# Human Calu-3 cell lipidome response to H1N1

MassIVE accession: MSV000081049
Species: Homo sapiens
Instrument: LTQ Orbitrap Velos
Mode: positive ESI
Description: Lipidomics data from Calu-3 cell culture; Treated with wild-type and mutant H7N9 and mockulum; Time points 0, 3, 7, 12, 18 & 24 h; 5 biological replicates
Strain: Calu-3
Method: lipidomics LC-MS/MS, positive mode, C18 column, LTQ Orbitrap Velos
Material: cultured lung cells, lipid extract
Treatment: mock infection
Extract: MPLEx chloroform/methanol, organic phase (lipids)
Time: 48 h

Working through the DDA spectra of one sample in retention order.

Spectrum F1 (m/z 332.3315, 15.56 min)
332.3311   100 <precursor>,
119.0856   24 <C9H11+>,
136.1121   21 <C9H14N+>,
212.2371   8 <C14H30N+>,
91.0544   6 <C7H7+>,
240.2683   5 <C16H34N+ loss of C7H8>,
290.2477   2
ID: The ion is C23H42N+. Estimated probability 1.00.

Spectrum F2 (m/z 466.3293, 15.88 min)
466.3285   100 <precursor>,
104.1070   31 <C5H14NO+>,
184.0730   14 <C5H15NO4P+>,
240.0992   12 <C8H19NO5P+>,
181.0259   9 <C5H10O5P+>,
124.9998   2 <C2H6O4P+>,
325.2738   2 <C20H37O3+>
ID: Ion C23H49NO6P+, likely [M+H]+ of C23H48NO6P; structure open. Estimated probability 0.97.

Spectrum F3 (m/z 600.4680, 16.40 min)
133.0861   100 <C6H13O3+>,
177.1121   26 <C8H17O4+>,
117.0910   11 <C6H13O2+>,
97.1012   4 <C7H13+>,
257.2474   4 <C16H33O2+>,
111.1170   4 <C8H15+>
ID: Polidocanol, CCCCCCCCCCCCOCCOCCOCCOCCOCCOCCOCCOCCOCCO or a close isomer (C30H62O10, [M+NH4]+). Likely class: Organooxygen compounds. Estimated probability 0.91.
Candidates for C30H62O10 [M+NH4]+, with the chance of each: Polidocanol, CCCCCCCCCCCCOCCOCCOCCOCCOCCOCCOCCOCCOCCO 91%; not listed 9%

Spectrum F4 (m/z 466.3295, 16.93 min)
466.3282   100 <precursor>,
104.1070   27 <C5H14NO+>,
240.0991   12 <C8H19NO5P+>,
184.0729   10 <C5H15NO4P+>,
181.0258   8 <C5H10O5P+>,
124.9997   2 <C2H6O4P+>
ID: Ion C23H49NO6P+, likely [M+H]+ of C23H48NO6P; structure open. Estimated probability 0.96.

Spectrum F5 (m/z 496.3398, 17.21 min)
184.0730   100 <C5H15NO4P+>,
104.1070   52 <C5H14NO+>,
496.3394   19 <precursor>,
478.3289   8 <C24H49NO6P+ loss of H2O>,
313.2733   3
ID: [M+H]+ of LPC 16:0, C24H50NO7P (rule-based lipid annotation).

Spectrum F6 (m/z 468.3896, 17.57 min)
104.1070   100,
133.0859   64,
184.0731   19,
177.1118   17,
283.1751   12 <C12H27O7+>,
124.9998   5,
195.1227   4 <C8H19O5+>,
451.3610   3,
257.2478   3
ID: The ion is C24H54NO7+. Estimated probability 1.00.

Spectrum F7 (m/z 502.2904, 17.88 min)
339.2891   100 <C21H39O3+>,
459.2480   70 <C21H41NaO7P+ loss of C2H5N>,
164.0083   59 <C2H8NNaO4P+>,
120.9662   49,
361.2707   11 <C21H38NaO3+>,
145.9977   5 <C2H6NNaO3P+>,
195.0025   3 <C3H9NaO6P+>
ID: [M+Na]+ of C23H46NO7P. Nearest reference: LPE 18:1; the fit is partial.

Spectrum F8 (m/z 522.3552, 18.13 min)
184.0730   100 <C5H15NO4P+>,
104.1071   35 <C5H14NO+>,
522.3549   12 <precursor>,
504.3441   7 <C26H51NO6P+ loss of H2O>
ID: [M+H]+ of LPC 18:1, C26H52NO7P (rule-based lipid annotation).

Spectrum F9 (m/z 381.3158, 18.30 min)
381.3149   100 <precursor>,
173.0960   23 <C12H13O+>,
269.1897   22 <C19H25O+>,
255.1737   11 <C18H23O+>,
109.1013   9 <C8H13+>,
363.3029   8 <C27H39+ loss of H2O>,
95.0857   6 <C7H11+>,
121.1012   5 <C9H13+>,
147.1169   5 <C11H15+>,
245.2264   4 <C18H29+>
ID: Best ion formula, uncertain: C27H41O+. Estimated probability 0.87.

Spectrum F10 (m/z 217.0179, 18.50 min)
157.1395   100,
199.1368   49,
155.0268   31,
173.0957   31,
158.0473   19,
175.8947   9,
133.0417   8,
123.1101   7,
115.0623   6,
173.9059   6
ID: No confident match or formula.

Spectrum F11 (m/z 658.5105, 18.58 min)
133.0859   100 <C6H13O3+>,
177.1120   25 <C8H17O4+>,
117.0911   11 <C6H13O2+>,
104.1068   5,
97.1013   4,
131.0702   3,
164.9206   3
ID: Ion C33H72NO11+, likely [M+NH4]+ of C33H68O11; structure open. Estimated probability 0.95.
Candidates for C33H68O11 [M+NH4]+, with the chance of each: CC(C)CCCCCCCCCCOCCOCCOCCOCCOCCOCCOCCOCCOCCOCCO 24%; C13-Alcohol-10-ethoxylate, CCCCCCCCCCCCCOCCOCCOCCOCCOCCOCCOCCOCCOCCOCCO 20%; not listed 56%

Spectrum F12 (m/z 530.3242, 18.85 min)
389.3045   100 <C25H41O3+>,
358.3094   13 <C24H40NO+>,
283.2630   7 <C18H35O2+>,
95.0857   5 <C7H11+>,
201.1121   4 <C10H17O4+>,
471.2845   4,
121.1012   4,
131.0855   4,
105.0699   4,
119.0854   4
ID: Lipid: LPE 22:4 (C27H48NO7P, [M+H]+).
